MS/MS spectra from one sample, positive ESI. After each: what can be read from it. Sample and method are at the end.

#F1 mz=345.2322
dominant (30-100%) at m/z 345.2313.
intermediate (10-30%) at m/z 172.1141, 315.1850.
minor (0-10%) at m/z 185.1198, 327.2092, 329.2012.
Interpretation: Composition C24H29N2+; not identified further. Eluted at 458 s.
Peak formulas, by exact mass: 185.1198: C13H15N+•; 315.1850: C22H23N2+ (loss of C2H6); 329.2012: C23H25N2+ (loss of CH4); 345.2313: C24H29N2+ (precursor)

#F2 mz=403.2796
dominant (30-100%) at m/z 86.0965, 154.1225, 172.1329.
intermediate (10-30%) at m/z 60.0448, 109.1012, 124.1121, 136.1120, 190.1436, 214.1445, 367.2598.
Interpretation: Ion C20H39N2O6+, likely [M+H]+ of C20H38N2O6; structure open. Eluted at 459 s.
Ranked candidates for C20H38N2O6 [M+H]+: CC(C)CCCCC(=O)NC(CO)C(=O)NC(CC(C)C)C(O)C1(CO)CO1 (in silico) 0.09; CC(C)CCCCC(=O)NC(CO)C(=O)NC(CC(C)C)C(=O)C(CO)CO 0.08; not listed 0.83
Peak formulas, by exact mass: 60.0448: C2H6NO+; 86.0965: C5H12N+; 109.1012: C8H13+; 124.1121: C8H14N+; 136.1120: C9H14N+; 154.1225: C9H16NO+; 172.1329: C9H18NO2+; 190.1436: C9H20NO3+; 214.1445: C11H20NO3+ (loss of C9H19NO3); 367.2598: C20H35N2O4+ (loss of 2 H2O)

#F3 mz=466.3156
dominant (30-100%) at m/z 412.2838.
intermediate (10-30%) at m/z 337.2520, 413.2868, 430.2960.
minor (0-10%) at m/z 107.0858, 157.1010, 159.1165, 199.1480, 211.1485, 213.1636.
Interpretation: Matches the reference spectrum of glycocholic acid. Formula C26H43NO6, ion [M+H]+, structure CC(CCC(=O)NCC(=O)O)C1CCC2C3C(O)CC4CC(O)CCC4(C)C3CC(O)C12C. Eluted at 465 s.
Peak formulas, by exact mass: 107.0858: C8H11+; 157.1010: C12H13+; 159.1165: C12H15+; 199.1480: C15H19+; 211.1485: C16H19+; 213.1636: C16H21+; 337.2520: C24H33O+ (loss of C2H11NO5); 412.2838: C26H38NO3+ (loss of 3 H2O); 430.2960: C26H40NO4+ (loss of 2 H2O)

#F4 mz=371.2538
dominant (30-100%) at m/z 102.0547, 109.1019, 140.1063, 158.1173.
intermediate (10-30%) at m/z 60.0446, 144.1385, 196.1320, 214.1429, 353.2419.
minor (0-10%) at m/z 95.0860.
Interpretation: Ion C19H35N2O5+, likely [M+H]+ of C19H34N2O5; structure open. Class: Carboxylic acids and derivatives. Eluted at 467 s.
Peak formulas, by exact mass: 60.0446: C2H6NO+; 95.0860: C7H11+; 102.0547: C4H8NO2+; 109.1019: C8H13+; 140.1063: C8H14NO+; 144.1385: C8H18NO+; 158.1173: C8H16NO2+; 196.1320: C11H18NO2+ (loss of C8H17NO3); 214.1429: C11H20NO3+ (loss of C8H15NO2); 353.2419: C19H33N2O4+ (loss of H2O)

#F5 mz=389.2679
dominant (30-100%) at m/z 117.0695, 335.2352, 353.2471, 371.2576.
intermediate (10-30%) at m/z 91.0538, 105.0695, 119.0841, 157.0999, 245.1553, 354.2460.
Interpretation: Composition C24H37O4+; not identified further. Eluted at 472 s.
Peak formulas, by exact mass: 91.0538: C7H7+; 105.0695: C8H9+; 117.0695: C9H9+; 335.2352: C24H31O+ (loss of 3 H2O); 353.2471: C24H33O2+ (loss of 2 H2O); 371.2576: C24H35O3+ (loss of H2O)

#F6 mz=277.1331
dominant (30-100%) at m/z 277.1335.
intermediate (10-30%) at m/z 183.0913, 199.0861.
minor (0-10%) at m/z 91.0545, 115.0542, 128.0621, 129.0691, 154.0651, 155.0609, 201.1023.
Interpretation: Composition C18H17N2O+; not identified further. Eluted at 478 s.
Peak formulas, by exact mass: 91.0545: C7H7+ (loss of C11H10N2O); 115.0542: C9H7+ (loss of C9H10N2O); 128.0621: C10H8+•; 129.0691: C10H9+ (loss of C8H8N2O); 154.0651: C11H8N+ (loss of C7H9NO); 155.0609: C10H7N2+ (loss of C8H10O); 183.0913: C12H11N2+ (loss of C6H6O); 199.0861: C12H11N2O+ (loss of C6H6); 201.1023: C12H13N2O+ (loss of C6H4); 277.1335: C18H17N2O+ (precursor)

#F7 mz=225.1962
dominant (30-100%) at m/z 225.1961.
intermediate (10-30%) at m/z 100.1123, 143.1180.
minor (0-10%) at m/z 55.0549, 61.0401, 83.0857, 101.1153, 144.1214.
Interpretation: Composition C13H25N2O+; not identified further. Class: Organic carbonic acids and derivatives. Eluted at 481 s.
Peak formulas, by exact mass: 55.0549: C4H7+ (loss of C9H18N2O); 83.0857: C6H11+ (loss of C7H14N2O); 100.1123: C6H14N+ (loss of C7H11NO); 143.1180: C7H15N2O+ (loss of C6H10); 225.1961: C13H25N2O+ (precursor)

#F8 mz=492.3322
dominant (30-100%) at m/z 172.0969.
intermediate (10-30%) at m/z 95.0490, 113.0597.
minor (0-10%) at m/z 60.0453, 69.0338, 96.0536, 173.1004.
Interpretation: Unassigned. Eluted at 497 s.

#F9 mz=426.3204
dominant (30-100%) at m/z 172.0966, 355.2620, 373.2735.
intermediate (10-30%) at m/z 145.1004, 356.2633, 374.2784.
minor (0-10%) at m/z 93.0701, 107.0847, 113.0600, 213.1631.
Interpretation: Composition C24H44NO5+; not identified further. Eluted at 498 s.
Peak formulas, by exact mass: 93.0701: C7H9+; 107.0847: C8H11+; 113.0600: C6H9O2+; 145.1004: C11H13+; 172.0966: C8H14NO3+; 213.1631: C16H21+; 355.2620: C24H35O2+ (loss of H9NO3); 373.2735: C24H37O3+ (loss of 2 H2O + NH3)

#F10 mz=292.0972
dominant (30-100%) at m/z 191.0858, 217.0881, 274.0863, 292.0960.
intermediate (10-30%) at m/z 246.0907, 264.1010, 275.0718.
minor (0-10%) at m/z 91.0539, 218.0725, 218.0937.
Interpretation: Ion C18H14NO3+, likely [M+H]+ of C18H13NO3; structure open. Eluted at 501 s.
Peak formulas, by exact mass: 91.0539: C7H7+; 191.0858: C15H11+ (loss of C3H3NO3); 217.0881: C16H11N+•; 246.0907: C17H12NO+ (loss of CH2O2); 264.1010: C17H14NO2+ (loss of CO); 274.0863: C18H12NO2+ (loss of H2O); 275.0718: C18H11O3+ (loss of NH3); 292.0960: C18H14NO3+ (precursor)

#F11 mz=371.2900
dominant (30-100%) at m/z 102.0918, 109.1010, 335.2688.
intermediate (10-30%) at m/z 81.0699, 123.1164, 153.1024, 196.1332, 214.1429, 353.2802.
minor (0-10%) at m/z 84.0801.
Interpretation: Ion C20H39N2O4+, likely [M+H]+ of C20H38N2O4; structure open. Eluted at 505 s.
Peak formulas, by exact mass: 81.0699: C6H9+; 84.0801: C5H10N+; 102.0918: C5H12NO+; 109.1010: C8H13+; 123.1164: C9H15+; 153.1024: C8H13N2O+; 196.1332: C11H18NO2+ (loss of C9H21NO2); 214.1429: C11H20NO3+ (loss of C9H19NO); 335.2688: C20H35N2O2+ (loss of 2 H2O); 353.2802: C20H37N2O3+ (loss of H2O)

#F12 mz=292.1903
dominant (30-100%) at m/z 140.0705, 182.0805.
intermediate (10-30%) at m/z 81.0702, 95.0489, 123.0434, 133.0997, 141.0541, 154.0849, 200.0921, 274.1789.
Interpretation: Best ion formula, uncertain: C17H26NO3+. Eluted at 506 s.
Ranked candidates for C17H25NO3 [M+H]+: CC=CC(C)=CC(C)C(=O)CCCC1CC(=O)NC(=O)C1 (in silico) 0.12; not listed 0.88
Peak formulas, by exact mass: 81.0702: C6H9+; 95.0489: C6H7O+ (loss of C11H19NO2); 123.0434: C7H7O2+ (loss of C10H19NO); 140.0705: C7H10NO2+ (loss of C10H16O); 141.0541: C7H9O3+ (loss of C10H17N); 182.0805: C9H12NO3+ (loss of C8H14); 274.1789: C17H24NO2+ (loss of H2O)

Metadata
Species: Streptomyces sp. BRA-346
Mass spectrometer: ESI-qQTOF Impact II
Preparation in this study: Cultures 7 days at 28 C, ethyl acetate extraction; 2 ul injected on BEH C18 column, water/acetonitrile gradient with formic acid; Bruker Impact II QqTOF, positive mode, data-dependent MS/MS.
Study design: Streptomyces sp. BRA-346 was grown in four culture media (A1, TSB, TSBY, ISP2) to compare secondary metabolite production. Ethyl acetate extracts were analysed by UPLC-MS/MS, with medium-only controls and DMSO blanks. A1 was grown in two independent batches (C3 and C5).
Medium: A1
Method: positive mode UPLC-MS/MS
Extract: ethyl acetate crude extract
Project: Streptomyces sp. BRA-346 CultureMediaVariation
Tags: Marine Bacteria, Epoxyketone peptides, Proteasome inhibitors, Lipopeptides, Metabolomics, NP3_MS_Workflow
MassIVE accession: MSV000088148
